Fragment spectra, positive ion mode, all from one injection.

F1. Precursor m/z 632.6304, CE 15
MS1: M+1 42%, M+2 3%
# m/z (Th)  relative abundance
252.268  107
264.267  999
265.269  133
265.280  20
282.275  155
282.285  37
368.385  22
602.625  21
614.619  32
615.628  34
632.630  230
Fragments are those of a ceramide. Mass fits Cer 18:1;O2/24:0, C42H83NO3, as [M+H-H2O]+. It comes off at 13.5 min.
Peaks:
- 632.630 = precursor
- 282.275 = C18H36NO+
- 264.267 = C18H34N+
- 252.268 = C17H34N+

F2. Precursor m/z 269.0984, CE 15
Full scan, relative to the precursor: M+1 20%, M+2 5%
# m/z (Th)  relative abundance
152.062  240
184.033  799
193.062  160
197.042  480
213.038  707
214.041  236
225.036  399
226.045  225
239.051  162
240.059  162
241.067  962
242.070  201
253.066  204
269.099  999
C17H16OS, [M+H]+: 2,4-Diethyl-thioxanthen-9-one or an isomer (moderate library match). CCc1cc(CC)c2sc3ccccc3c(=O)c2c1. It comes off at 13.5 min.
Peaks:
- 269.099 = precursor
- 253.066 = C16H13OS+
- 241.067 = C15H13OS+
- 239.051 = C15H11OS+
- 225.036 = C14H9OS+
- 213.038 = C13H9OS+
- 197.042 = C13H9S+
- 193.062 = C14H9O+

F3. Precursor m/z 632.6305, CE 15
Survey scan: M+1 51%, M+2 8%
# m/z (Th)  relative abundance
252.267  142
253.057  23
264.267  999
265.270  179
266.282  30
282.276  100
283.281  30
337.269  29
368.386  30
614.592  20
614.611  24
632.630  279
Level 3: Cer 18:1;O2/24:0 | C42H83NO3 | [M+H-H2O]+. It comes off at 13.6 min.
Peaks:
- 632.630 = precursor
- 282.276 = C18H36NO+
- 264.267 = C18H34N+
- 252.267 = C17H34N+

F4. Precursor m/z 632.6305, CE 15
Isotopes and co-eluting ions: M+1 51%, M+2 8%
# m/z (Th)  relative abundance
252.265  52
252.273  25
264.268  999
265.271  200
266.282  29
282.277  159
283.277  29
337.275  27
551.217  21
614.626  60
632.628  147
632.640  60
[M+H-H2O]+ of Cer 18:1;O2/24:0, C42H83NO3 (rule-based lipid annotation). It comes off at 13.6 min.
Peaks:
- 632.628 = precursor
- 614.626 = C42H80NO+
- 282.277 = C18H36NO+
- 264.268 = C18H34N+
- 252.265 = C17H34N+

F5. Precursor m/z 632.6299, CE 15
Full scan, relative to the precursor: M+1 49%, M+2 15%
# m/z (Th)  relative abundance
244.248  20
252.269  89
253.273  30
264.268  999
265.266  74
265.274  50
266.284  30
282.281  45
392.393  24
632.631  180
Fragments are those of a ceramide. Mass fits Cer 18:1;O2/24:0, C42H83NO3, as [M+H-H2O]+. Double-bond positions are not determined. It comes off at 13.6 min.
Peaks:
- 632.631 = precursor
- 282.281 = C18H36NO+
- 264.268 = C18H34N+
- 252.269 = C17H34N+

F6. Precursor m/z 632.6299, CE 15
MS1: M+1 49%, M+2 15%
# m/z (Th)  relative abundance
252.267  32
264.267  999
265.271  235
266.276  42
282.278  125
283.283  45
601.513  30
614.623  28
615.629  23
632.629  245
Lipid: Cer 18:1;O2/24:0 (C42H83NO3, [M+H-H2O]+). It comes off at 13.6 min.
Peaks:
- 632.629 = precursor
- 282.278 = C18H36NO+
- 264.267 = C18H34N+

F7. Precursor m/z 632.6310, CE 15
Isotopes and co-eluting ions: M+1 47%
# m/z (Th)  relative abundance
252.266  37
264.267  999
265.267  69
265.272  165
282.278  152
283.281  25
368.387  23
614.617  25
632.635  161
Head-group and chain ions give ceramide: Cer 18:1;O2/24:0, C42H83NO3, [M+H-H2O]+. It comes off at 13.6 min.
Peaks:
- 632.635 = precursor
- 282.278 = C18H36NO+
- 264.267 = C18H34N+

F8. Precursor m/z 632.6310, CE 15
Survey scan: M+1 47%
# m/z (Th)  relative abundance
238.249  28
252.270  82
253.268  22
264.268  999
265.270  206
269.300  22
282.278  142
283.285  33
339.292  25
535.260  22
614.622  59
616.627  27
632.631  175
[M+H-H2O]+ of Cer 18:1;O2/24:0, C42H83NO3 (rule-based lipid annotation). It comes off at 13.7 min.
Peaks:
- 632.631 = precursor
- 614.622 = C42H80NO+
- 282.278 = C18H36NO+
- 264.268 = C18H34N+
- 252.270 = C17H34N+

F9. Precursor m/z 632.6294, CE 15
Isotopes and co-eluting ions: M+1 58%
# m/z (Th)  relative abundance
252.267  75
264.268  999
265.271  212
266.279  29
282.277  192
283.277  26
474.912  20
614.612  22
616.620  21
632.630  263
Level 3: Cer 18:1;O2/24:0 | C42H83NO3 | [M+H-H2O]+. It comes off at 13.7 min.
Peaks:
- 632.630 = precursor
- 282.277 = C18H36NO+
- 264.268 = C18H34N+
- 252.267 = C17H34N+

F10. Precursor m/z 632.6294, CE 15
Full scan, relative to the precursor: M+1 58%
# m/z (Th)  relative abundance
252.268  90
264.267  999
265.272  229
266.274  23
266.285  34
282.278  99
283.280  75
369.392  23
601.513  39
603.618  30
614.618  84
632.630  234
[M+H-H2O]+ of Cer 18:1;O2/24:0, C42H83NO3 (rule-based lipid annotation). It comes off at 13.7 min.
Peaks:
- 632.630 = precursor
- 614.618 = C42H80NO+
- 282.278 = C18H36NO+
- 264.267 = C18H34N+
- 252.268 = C17H34N+

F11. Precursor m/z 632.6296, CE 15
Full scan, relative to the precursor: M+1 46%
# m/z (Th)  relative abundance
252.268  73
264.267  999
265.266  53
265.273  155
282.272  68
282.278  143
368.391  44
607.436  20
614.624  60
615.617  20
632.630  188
ceramide; Cer 18:1;O2/24:0; C42H83NO3; [M+H-H2O]+. Double-bond positions are not determined. It comes off at 13.7 min.
Peaks:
- 632.630 = precursor
- 614.624 = C42H80NO+
- 368.391 = C24H50NO+
- 282.278 = C18H36NO+
- 264.267 = C18H34N+
- 252.268 = C17H34N+

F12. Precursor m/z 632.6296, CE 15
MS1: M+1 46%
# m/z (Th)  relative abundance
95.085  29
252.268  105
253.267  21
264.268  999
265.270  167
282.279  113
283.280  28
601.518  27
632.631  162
Cer 18:1;O2/24:0, C42H83NO3, [M+H-H2O]+; ceramide by its class-specific fragments. It comes off at 13.7 min.
Peaks:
- 632.631 = precursor
- 282.279 = C18H36NO+
- 264.268 = C18H34N+
- 252.268 = C17H34N+

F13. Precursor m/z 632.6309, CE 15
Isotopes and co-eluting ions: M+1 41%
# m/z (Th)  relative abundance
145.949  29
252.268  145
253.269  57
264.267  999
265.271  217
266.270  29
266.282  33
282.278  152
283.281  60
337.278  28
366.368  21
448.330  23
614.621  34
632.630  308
Head-group and chain ions give ceramide: Cer 18:1;O2/24:0, C42H83NO3, [M+H-H2O]+. Double-bond positions are not determined. It comes off at 13.7 min.
Peaks:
- 632.630 = precursor
- 282.278 = C18H36NO+
- 264.267 = C18H34N+
- 252.268 = C17H34N+

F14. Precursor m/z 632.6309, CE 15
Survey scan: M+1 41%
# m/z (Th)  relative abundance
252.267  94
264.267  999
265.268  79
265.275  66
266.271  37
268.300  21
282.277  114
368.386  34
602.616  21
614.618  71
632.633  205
ceramide; Cer 18:1;O2/24:0; C42H83NO3; [M+H-H2O]+. It comes off at 13.8 min.
Peaks:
- 632.633 = precursor
- 614.618 = C42H80NO+
- 282.277 = C18H36NO+
- 264.267 = C18H34N+
- 252.267 = C17H34N+

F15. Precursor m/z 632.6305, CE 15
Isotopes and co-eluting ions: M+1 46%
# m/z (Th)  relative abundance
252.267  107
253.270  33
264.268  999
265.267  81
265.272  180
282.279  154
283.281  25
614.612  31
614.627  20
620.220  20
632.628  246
Fragments are those of a ceramide. Mass fits Cer 18:1;O2/24:0, C42H83NO3, as [M+H-H2O]+. Double-bond positions are not determined. It comes off at 13.8 min.
Peaks:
- 632.628 = precursor
- 282.279 = C18H36NO+
- 264.268 = C18H34N+
- 252.267 = C17H34N+

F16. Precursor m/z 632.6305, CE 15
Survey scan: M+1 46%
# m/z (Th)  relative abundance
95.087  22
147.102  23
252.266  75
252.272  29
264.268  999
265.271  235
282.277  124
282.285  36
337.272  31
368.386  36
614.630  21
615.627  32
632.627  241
Lipid: Cer 18:1;O2/24:0 (C42H83NO3, [M+H-H2O]+). It comes off at 13.8 min.
Peaks:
- 632.627 = precursor
- 282.277 = C18H36NO+
- 264.268 = C18H34N+
- 252.266 = C17H34N+

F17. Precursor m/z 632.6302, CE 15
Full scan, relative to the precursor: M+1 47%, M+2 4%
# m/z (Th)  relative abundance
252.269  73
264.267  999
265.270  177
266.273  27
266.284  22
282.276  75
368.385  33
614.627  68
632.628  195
Lipid: Cer 18:1;O2/24:0 (C42H83NO3, [M+H-H2O]+). It comes off at 13.8 min.
Peaks:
- 632.628 = precursor
- 614.627 = C42H80NO+
- 282.276 = C18H36NO+
- 264.267 = C18H34N+
- 252.269 = C17H34N+

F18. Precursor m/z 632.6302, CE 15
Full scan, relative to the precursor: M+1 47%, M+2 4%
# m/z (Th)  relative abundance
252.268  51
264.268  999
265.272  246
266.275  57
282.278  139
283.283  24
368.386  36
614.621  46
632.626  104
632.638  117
Level 3: Cer 18:1;O2/24:0 | C42H83NO3 | [M+H-H2O]+. It comes off at 13.8 min.
Peaks:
- 632.638 = precursor
- 632.626 = precursor
- 614.621 = C42H80NO+
- 282.278 = C18H36NO+
- 264.268 = C18H34N+
- 252.268 = C17H34N+

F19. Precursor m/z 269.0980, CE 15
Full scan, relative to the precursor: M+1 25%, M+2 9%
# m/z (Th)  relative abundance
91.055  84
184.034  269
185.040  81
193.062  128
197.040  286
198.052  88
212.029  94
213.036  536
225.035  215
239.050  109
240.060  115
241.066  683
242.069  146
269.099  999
Level 3: C17H16OS | [M+H]+ | 2,4-Diethyl-thioxanthen-9-one or isomer | CCc1cc(CC)c2sc3ccccc3c(=O)c2c1. It comes off at 13.8 min.
Peaks:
- 269.099 = precursor
- 241.066 = C15H13OS+
- 239.050 = C15H11OS+
- 225.035 = C14H9OS+
- 213.036 = C13H9OS+
- 197.040 = C13H9S+
- 193.062 = C14H9O+

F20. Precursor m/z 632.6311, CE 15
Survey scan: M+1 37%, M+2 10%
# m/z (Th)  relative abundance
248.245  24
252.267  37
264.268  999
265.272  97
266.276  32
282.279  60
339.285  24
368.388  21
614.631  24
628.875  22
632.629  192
Fragments are those of a ceramide. Mass fits Cer 18:1;O2/24:0, C42H83NO3, as [M+H-H2O]+. It comes off at 13.8 min.
Peaks:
- 632.629 = precursor
- 282.279 = C18H36NO+
- 264.268 = C18H34N+

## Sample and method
MS platform: Waters SYNAPT G2-S
